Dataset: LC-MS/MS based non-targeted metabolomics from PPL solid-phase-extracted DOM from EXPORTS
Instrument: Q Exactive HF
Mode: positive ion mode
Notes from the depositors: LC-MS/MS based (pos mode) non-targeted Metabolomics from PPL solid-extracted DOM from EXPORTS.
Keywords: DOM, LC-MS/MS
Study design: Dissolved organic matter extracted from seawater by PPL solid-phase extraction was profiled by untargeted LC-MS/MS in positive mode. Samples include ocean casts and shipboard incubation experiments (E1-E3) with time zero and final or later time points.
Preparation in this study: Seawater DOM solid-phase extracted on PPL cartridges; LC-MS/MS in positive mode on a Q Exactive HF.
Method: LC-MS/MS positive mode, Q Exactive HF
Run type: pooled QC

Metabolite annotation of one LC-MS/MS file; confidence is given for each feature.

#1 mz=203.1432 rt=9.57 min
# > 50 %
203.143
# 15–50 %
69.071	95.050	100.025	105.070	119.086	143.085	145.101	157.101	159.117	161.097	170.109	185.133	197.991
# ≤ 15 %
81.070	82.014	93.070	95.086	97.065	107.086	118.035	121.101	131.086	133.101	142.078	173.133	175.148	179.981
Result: Composition C14H19O+; not identified further. Estimated probability 1.00.
Assigned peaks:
  203.143 = C14H19O+ (precursor)
  185.133 = C14H17+ loss of H2O
  175.148 = C13H19+ loss of CO
  173.133 = C13H17+ loss of CH2O
  170.109 = C13H14+•
  161.097 = C11H13O+ loss of C3H6
  159.117 = C12H15+ loss of C2H4O
  157.101 = C12H13+ loss of C2H6O
  145.101 = C11H13+ loss of C3H6O
  143.085 = C11H11+ loss of C3H8O
  142.078 = C11H10+•
  133.101 = C10H13+ loss of C4H6O
  131.086 = C10H11+ loss of C4H8O
  121.101 = C9H13+ loss of C5H6O
  119.086 = C9H11+ loss of C5H8O
  107.086 = C8H11+ loss of C6H8O
  105.070 = C8H9+ loss of C6H10O
  97.065 = C6H9O+
  95.086 = C7H11+
  95.050 = C6H7O+
  93.070 = C7H9+
  81.070 = C6H9+
  69.071 = C5H9+

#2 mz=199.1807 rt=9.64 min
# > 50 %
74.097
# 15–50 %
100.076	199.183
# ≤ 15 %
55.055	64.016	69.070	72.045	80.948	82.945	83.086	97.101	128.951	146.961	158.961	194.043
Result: Ion C11H23N2O+, likely [M+H]+ of C11H22N2O; structure open. Estimated probability 0.92.
Assigned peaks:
  199.183 = C11H23N2O+ (precursor)
  100.076 = C5H10NO+ loss of C6H13N
  97.101 = C7H13+
  83.086 = C6H11+
  74.097 = C4H12N+
  72.045 = C3H6NO+
  69.070 = C5H9+
  55.055 = C4H7+
Candidates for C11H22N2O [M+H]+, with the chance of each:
  3-cyclohexyl-1,1-diethylurea, CCN(CC)C(=O)NC1CCCCC1, p=0.20
  none of these, p=0.80

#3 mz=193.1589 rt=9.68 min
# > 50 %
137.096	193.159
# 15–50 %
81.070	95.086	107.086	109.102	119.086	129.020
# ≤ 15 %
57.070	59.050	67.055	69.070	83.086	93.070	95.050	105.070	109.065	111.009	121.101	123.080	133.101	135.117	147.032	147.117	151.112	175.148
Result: Ion C13H21O+, likely [M+H]+ of C13H20O; structure open. Estimated probability 0.78.
Assigned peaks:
  193.159 = C13H21O+ (precursor)
  151.112 = C10H15O+ loss of C3H6
  147.117 = C11H15+ loss of C2H6O
  137.096 = C9H13O+ loss of C4H8
  135.117 = C10H15+ loss of C3H6O
  133.101 = C10H13+ loss of C3H8O
  123.080 = C8H11O+ loss of C5H10
  121.101 = C9H13+ loss of C4H8O
  119.086 = C9H11+ loss of C4H10O
  109.102 = C8H13+ loss of C5H8O
  109.065 = C7H9O+ loss of C6H12
  107.086 = C8H11+ loss of C5H10O
  105.070 = C8H9+ loss of C5H12O
  95.086 = C7H11+ loss of C6H10O
  95.050 = C6H7O+ loss of C7H14
  93.070 = C7H9+
  83.086 = C6H11+
  81.070 = C6H9+
  69.070 = C5H9+
  67.055 = C5H7+
  59.050 = C3H7O+
  57.070 = C4H9+
Candidates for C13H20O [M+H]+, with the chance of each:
  beta-ionone, CC(=O)C=CC1=C(C)CCCC1(C)C, p=0.29
  2-methyl-3-(2,6,6-trimethylcyclohex-2-en-1-yl)prop-2-enal, CC(C=O)=CC1C(C)=CCCC1(C)C, p=0.04
  3a,6-dimethyl-6a-propan-2-yl-3,4-dihydro-1H-pentalen-2-one, CC1=CCC2(C)CC(=O)CC12C(C)C, p=0.04
  CC(C)=C1CCC2(C)CC(=O)CC12C, p=0.03
  none of these, p=0.60

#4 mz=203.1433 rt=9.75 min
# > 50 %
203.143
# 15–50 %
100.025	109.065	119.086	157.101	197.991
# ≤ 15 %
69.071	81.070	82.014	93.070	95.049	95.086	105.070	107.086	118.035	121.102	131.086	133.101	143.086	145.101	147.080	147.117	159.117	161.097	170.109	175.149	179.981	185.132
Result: Composition C14H19O+; not identified further. Estimated probability 1.00.
Assigned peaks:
  203.143 = C14H19O+ (precursor)
  185.132 = C14H17+ loss of H2O
  175.149 = C13H19+ loss of CO
  170.109 = C13H14+•
  161.097 = C11H13O+ loss of C3H6
  159.117 = C12H15+ loss of C2H4O
  157.101 = C12H13+ loss of C2H6O
  147.117 = C11H15+ loss of C3H4O
  147.080 = C10H11O+ loss of C4H8
  145.101 = C11H13+ loss of C3H6O
  143.086 = C11H11+ loss of C3H8O
  133.101 = C10H13+ loss of C4H6O
  131.086 = C10H11+ loss of C4H8O
  121.102 = C9H13+ loss of C5H6O
  119.086 = C9H11+ loss of C5H8O
  109.065 = C7H9O+ loss of C7H10
  107.086 = C8H11+ loss of C6H8O
  105.070 = C8H9+ loss of C6H10O
  95.086 = C7H11+
  95.049 = C6H7O+
  93.070 = C7H9+
  81.070 = C6H9+
  69.071 = C5H9+

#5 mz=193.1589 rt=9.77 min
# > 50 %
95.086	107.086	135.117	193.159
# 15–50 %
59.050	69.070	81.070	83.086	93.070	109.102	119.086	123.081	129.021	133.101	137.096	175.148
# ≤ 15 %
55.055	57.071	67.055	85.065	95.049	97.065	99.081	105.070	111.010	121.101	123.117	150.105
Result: Ion C13H21O+, likely [M+H]+ of C13H20O; structure open. Estimated probability 0.80.
Assigned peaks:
  193.159 = C13H21O+ (precursor)
  175.148 = C13H19+ loss of H2O
  137.096 = C9H13O+ loss of C4H8
  135.117 = C10H15+ loss of C3H6O
  133.101 = C10H13+ loss of C3H8O
  123.117 = C9H15+ loss of C4H6O
  123.081 = C8H11O+ loss of C5H10
  121.101 = C9H13+ loss of C4H8O
  119.086 = C9H11+ loss of C4H10O
  109.102 = C8H13+ loss of C5H8O
  107.086 = C8H11+ loss of C5H10O
  105.070 = C8H9+ loss of C5H12O
  99.081 = C6H11O+ loss of C7H10
  97.065 = C6H9O+ loss of C7H12
  95.086 = C7H11+ loss of C6H10O
  95.049 = C6H7O+ loss of C7H14
  93.070 = C7H9+
  85.065 = C5H9O+
  83.086 = C6H11+
  81.070 = C6H9+
  69.070 = C5H9+
  67.055 = C5H7+
  59.050 = C3H7O+
  57.071 = C4H9+
  55.055 = C4H7+
Candidates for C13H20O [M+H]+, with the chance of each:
  beta-ionone, CC(=O)C=CC1=C(C)CCCC1(C)C, p=0.29
  2-methyl-3-(2,6,6-trimethylcyclohex-2-en-1-yl)prop-2-enal, CC(C=O)=CC1C(C)=CCCC1(C)C, p=0.04
  3a,6-dimethyl-6a-propan-2-yl-3,4-dihydro-1H-pentalen-2-one, CC1=CCC2(C)CC(=O)CC12C(C)C, p=0.04
  CC(C)=C1CCC2(C)CC(=O)CC12C, p=0.03
  none of these, p=0.60

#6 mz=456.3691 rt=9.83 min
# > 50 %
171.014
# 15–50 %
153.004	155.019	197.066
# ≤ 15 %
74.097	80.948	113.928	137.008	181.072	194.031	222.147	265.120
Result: Unassigned.

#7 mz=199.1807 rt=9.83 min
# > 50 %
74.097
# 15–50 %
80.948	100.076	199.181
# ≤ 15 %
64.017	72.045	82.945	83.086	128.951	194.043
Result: Ion C11H23N2O+, likely [M+H]+ of C11H22N2O; structure open. Estimated probability 0.92.
Assigned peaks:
  199.181 = C11H23N2O+ (precursor)
  100.076 = C5H10NO+ loss of C6H13N
  83.086 = C6H11+
  74.097 = C4H12N+
  72.045 = C3H6NO+
Candidates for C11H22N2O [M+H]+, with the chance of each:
  3-cyclohexyl-1,1-diethylurea, CCN(CC)C(=O)NC1CCCCC1, p=0.20
  none of these, p=0.80

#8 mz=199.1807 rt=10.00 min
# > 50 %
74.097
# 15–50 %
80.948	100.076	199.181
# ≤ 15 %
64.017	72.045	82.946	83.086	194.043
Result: Ion C11H23N2O+, likely [M+H]+ of C11H22N2O; structure open. Estimated probability 0.94.
Assigned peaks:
  199.181 = C11H23N2O+ (precursor)
  100.076 = C5H10NO+ loss of C6H13N
  83.086 = C6H11+
  74.097 = C4H12N+
  72.045 = C3H6NO+
Candidates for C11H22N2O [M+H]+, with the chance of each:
  3-cyclohexyl-1,1-diethylurea, CCN(CC)C(=O)NC1CCCCC1, p=0.19
  none of these, p=0.81

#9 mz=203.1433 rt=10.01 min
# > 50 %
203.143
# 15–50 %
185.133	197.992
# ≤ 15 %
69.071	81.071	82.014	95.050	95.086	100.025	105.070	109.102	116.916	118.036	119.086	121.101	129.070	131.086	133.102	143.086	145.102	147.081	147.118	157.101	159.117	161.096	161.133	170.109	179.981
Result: Composition C14H19O+; not identified further. Estimated probability 0.99.
Assigned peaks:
  203.143 = C14H19O+ (precursor)
  185.133 = C14H17+ loss of H2O
  170.109 = C13H14+•
  161.133 = C12H17+ loss of C2H2O
  161.096 = C11H13O+ loss of C3H6
  159.117 = C12H15+ loss of C2H4O
  157.101 = C12H13+ loss of C2H6O
  147.118 = C11H15+ loss of C3H4O
  147.081 = C10H11O+ loss of C4H8
  145.102 = C11H13+ loss of C3H6O
  143.086 = C11H11+ loss of C3H8O
  133.102 = C10H13+ loss of C4H6O
  131.086 = C10H11+ loss of C4H8O
  129.070 = C10H9+ loss of C4H10O
  121.101 = C9H13+ loss of C5H6O
  119.086 = C9H11+ loss of C5H8O
  109.102 = C8H13+ loss of C6H6O
  105.070 = C8H9+ loss of C6H10O
  95.086 = C7H11+
  95.050 = C6H7O+
  81.071 = C6H9+
  69.071 = C5H9+

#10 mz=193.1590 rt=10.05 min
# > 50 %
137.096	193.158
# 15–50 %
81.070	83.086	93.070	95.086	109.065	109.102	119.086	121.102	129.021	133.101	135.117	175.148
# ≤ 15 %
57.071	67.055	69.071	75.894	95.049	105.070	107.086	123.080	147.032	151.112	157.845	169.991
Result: Ion C13H21O+, likely [M+H]+ of C13H20O; structure open. Estimated probability 0.78.
Assigned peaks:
  193.158 = C13H21O+ (precursor)
  175.148 = C13H19+ loss of H2O
  151.112 = C10H15O+ loss of C3H6
  137.096 = C9H13O+ loss of C4H8
  135.117 = C10H15+ loss of C3H6O
  133.101 = C10H13+ loss of C3H8O
  123.080 = C8H11O+ loss of C5H10
  121.102 = C9H13+ loss of C4H8O
  119.086 = C9H11+ loss of C4H10O
  109.102 = C8H13+ loss of C5H8O
  109.065 = C7H9O+ loss of C6H12
  107.086 = C8H11+ loss of C5H10O
  105.070 = C8H9+ loss of C5H12O
  95.086 = C7H11+ loss of C6H10O
  95.049 = C6H7O+ loss of C7H14
  93.070 = C7H9+
  83.086 = C6H11+
  81.070 = C6H9+
  69.071 = C5H9+
  67.055 = C5H7+
  57.071 = C4H9+
Candidates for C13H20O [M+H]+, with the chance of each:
  beta-ionone, CC(=O)C=CC1=C(C)CCCC1(C)C, p=0.29
  2-methyl-3-(2,6,6-trimethylcyclohex-2-en-1-yl)prop-2-enal, CC(C=O)=CC1C(C)=CCCC1(C)C, p=0.04
  3a,6-dimethyl-6a-propan-2-yl-3,4-dihydro-1H-pentalen-2-one, CC1=CCC2(C)CC(=O)CC12C(C)C, p=0.04
  CC(C)=C1CCC2(C)CC(=O)CC12C, p=0.03
  none of these, p=0.60

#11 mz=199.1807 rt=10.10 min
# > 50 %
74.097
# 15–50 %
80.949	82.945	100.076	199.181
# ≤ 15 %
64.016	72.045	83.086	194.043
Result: Ion C11H23N2O+, likely [M+H]+ of C11H22N2O; structure open. Class: Organic carbonic acids and derivatives. Estimated probability 0.93.
Assigned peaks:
  199.181 = C11H23N2O+ (precursor)
  100.076 = C5H10NO+ loss of C6H13N
  83.086 = C6H11+
  74.097 = C4H12N+
  72.045 = C3H6NO+
Candidates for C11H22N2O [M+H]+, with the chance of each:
  3-cyclohexyl-1,1-diethylurea, CCN(CC)C(=O)NC1CCCCC1, p=0.19
  none of these, p=0.81

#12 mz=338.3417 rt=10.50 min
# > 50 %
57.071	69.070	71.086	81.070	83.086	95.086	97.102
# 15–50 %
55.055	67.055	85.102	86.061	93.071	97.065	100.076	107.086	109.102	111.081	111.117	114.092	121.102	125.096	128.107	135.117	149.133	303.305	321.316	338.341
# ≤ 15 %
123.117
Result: Lipid FA 22:1 amide (C22H43NO, [M+H]+), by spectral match.
Assigned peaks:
  338.341 = C22H44NO+ (precursor)
  321.316 = C22H41O+ loss of NH3
  303.305 = C22H39+ loss of H2O + NH3
  149.133 = C11H17+
  135.117 = C10H15+
  128.107 = C7H14NO+
  125.096 = C8H13O+
  123.117 = C9H15+
  121.102 = C9H13+
  114.092 = C6H12NO+
  111.117 = C8H15+
  111.081 = C7H11O+
  109.102 = C8H13+
  107.086 = C8H11+
  100.076 = C5H10NO+
  97.102 = C7H13+
  97.065 = C6H9O+
  95.086 = C7H11+
  93.071 = C7H9+
  86.061 = C4H8NO+
  85.102 = C6H13+
  83.086 = C6H11+
  81.070 = C6H9+
  71.086 = C5H11+
  69.070 = C5H9+
  67.055 = C5H7+
  57.071 = C4H9+
  55.055 = C4H7+

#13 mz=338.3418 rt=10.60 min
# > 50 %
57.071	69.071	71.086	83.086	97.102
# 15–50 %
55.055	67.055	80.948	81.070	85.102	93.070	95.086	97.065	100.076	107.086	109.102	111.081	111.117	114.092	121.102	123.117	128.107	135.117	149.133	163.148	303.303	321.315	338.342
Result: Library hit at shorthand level: FA 22:1 amide | C22H43NO | [M+H]+.
Assigned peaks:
  338.342 = C22H44NO+ (precursor)
  163.148 = C12H19+
  149.133 = C11H17+
  135.117 = C10H15+
  128.107 = C7H14NO+
  123.117 = C9H15+
  121.102 = C9H13+
  114.092 = C6H12NO+
  111.117 = C8H15+
  111.081 = C7H11O+
  109.102 = C8H13+
  107.086 = C8H11+
  100.076 = C5H10NO+
  97.102 = C7H13+
  97.065 = C6H9O+
  95.086 = C7H11+
  93.070 = C7H9+
  85.102 = C6H13+
  83.086 = C6H11+
  81.070 = C6H9+
  71.086 = C5H11+
  69.071 = C5H9+
  67.055 = C5H7+
  57.071 = C4H9+
  55.055 = C4H7+

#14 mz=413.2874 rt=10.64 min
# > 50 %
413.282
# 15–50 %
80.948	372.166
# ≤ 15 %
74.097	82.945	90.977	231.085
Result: No annotation.

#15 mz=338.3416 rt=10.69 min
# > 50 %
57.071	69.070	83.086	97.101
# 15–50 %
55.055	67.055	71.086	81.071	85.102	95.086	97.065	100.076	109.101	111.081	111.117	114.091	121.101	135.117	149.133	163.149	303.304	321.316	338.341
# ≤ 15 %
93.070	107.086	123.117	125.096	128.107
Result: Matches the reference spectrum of FA 22:1 amide: C22H43NO, ion [M+H]+.
Assigned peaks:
  338.341 = C22H44NO+ (precursor)
  321.316 = C22H41O+ loss of NH3
  163.149 = C12H19+
  149.133 = C11H17+
  135.117 = C10H15+
  128.107 = C7H14NO+
  125.096 = C8H13O+
  123.117 = C9H15+
  121.101 = C9H13+
  114.091 = C6H12NO+
  111.117 = C8H15+
  111.081 = C7H11O+
  109.101 = C8H13+
  107.086 = C8H11+
  100.076 = C5H10NO+
  97.101 = C7H13+
  97.065 = C6H9O+
  95.086 = C7H11+
  93.070 = C7H9+
  85.102 = C6H13+
  83.086 = C6H11+
  81.071 = C6H9+
  71.086 = C5H11+
  69.070 = C5H9+
  67.055 = C5H7+
  57.071 = C4H9+
  55.055 = C4H7+

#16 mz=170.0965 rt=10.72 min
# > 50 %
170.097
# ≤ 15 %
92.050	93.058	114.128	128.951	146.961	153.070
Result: Composition C12H12N+; not identified further. Estimated probability 1.00.
Assigned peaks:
  170.097 = C12H12N+ (precursor)
  153.070 = C12H9+ loss of NH3
  93.058 = C6H7N+•
  92.050 = C6H6N+ loss of C6H6

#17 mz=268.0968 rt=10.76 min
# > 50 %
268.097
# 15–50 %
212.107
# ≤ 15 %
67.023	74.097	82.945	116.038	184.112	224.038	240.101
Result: Composition C16H14NO3+; not identified further. Estimated probability 1.00.
Assigned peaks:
  268.097 = C16H14NO3+ (precursor)
  212.107 = C14H14NO+ loss of C2O2
  184.112 = C13H14N+ loss of C3O3
Candidates, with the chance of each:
  Coumarin 343, O=C(O)c1cc2cc3c4c(c2oc1=O)CCCN4CCC3 as [M+H-H2O]+, p=0.30
  Cc1cc(=O)oc2c1c(=O)n1c3c(cccc23)CCC1 as [M+H]+, p=0.04
  none of these, p=0.66

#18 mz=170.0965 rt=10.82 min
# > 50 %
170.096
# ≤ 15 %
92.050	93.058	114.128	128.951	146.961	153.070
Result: Composition C12H12N+; not identified further. Estimated probability 1.00.
Assigned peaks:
  170.096 = C12H12N+ (precursor)
  153.070 = C12H9+ loss of NH3
  93.058 = C6H7N+•
  92.050 = C6H6N+ loss of C6H6

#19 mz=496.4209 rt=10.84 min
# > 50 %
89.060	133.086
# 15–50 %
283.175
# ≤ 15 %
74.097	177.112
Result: Ion C26H58NO7+, likely [M+NH4]+ of C26H54O7; structure open. Estimated probability 0.91.
Candidates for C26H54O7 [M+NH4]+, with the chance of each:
  3,6,9,12,15,18-Hexaoxadotriacontan-1-ol, CCCCCCCCCCCCCCOCCOCCOCCOCCOCCOCCO, p=0.30
  CCCCCCCCCCCCC(C)OCCOCCOCCOCCOCCOCCO (in silico), p=0.07
  none of these, p=0.63

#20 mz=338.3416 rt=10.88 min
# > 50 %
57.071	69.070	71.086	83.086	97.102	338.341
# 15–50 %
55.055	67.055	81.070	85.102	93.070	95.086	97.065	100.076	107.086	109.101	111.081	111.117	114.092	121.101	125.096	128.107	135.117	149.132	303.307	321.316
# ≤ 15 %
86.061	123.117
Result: [M+H]+ of FA 22:1 amide, C22H43NO; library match, given at the level the spectrum supports.
Assigned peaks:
  338.341 = C22H44NO+ (precursor)
  321.316 = C22H41O+ loss of NH3
  149.132 = C11H17+
  135.117 = C10H15+
  128.107 = C7H14NO+
  125.096 = C8H13O+
  123.117 = C9H15+
  121.101 = C9H13+
  114.092 = C6H12NO+
  111.117 = C8H15+
  111.081 = C7H11O+
  109.101 = C8H13+
  107.086 = C8H11+
  100.076 = C5H10NO+
  97.102 = C7H13+
  97.065 = C6H9O+
  95.086 = C7H11+
  93.070 = C7H9+
  86.061 = C4H8NO+
  85.102 = C6H13+
  83.086 = C6H11+
  81.070 = C6H9+
  71.086 = C5H11+
  69.070 = C5H9+
  67.055 = C5H7+
  57.071 = C4H9+
  55.055 = C4H7+

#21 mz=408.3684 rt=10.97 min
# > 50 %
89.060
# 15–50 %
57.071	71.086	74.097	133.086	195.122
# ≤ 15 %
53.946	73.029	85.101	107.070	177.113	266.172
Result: Composition C22H50NO5+; not identified further. Class: Organooxygen compounds. Estimated probability 0.97.
Assigned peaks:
  107.070 = C4H11O3+
  85.101 = C6H13+
  73.029 = C3H5O2+
  71.086 = C5H11+
  57.071 = C4H9+

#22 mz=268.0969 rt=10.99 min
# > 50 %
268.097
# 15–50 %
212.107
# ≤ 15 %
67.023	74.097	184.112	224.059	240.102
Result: Composition C16H14NO3+; not identified further. Estimated probability 1.00.
Assigned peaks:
  268.097 = C16H14NO3+ (precursor)
  240.102 = C15H14NO2+ loss of CO
  212.107 = C14H14NO+ loss of C2O2
  184.112 = C13H14N+ loss of C3O3
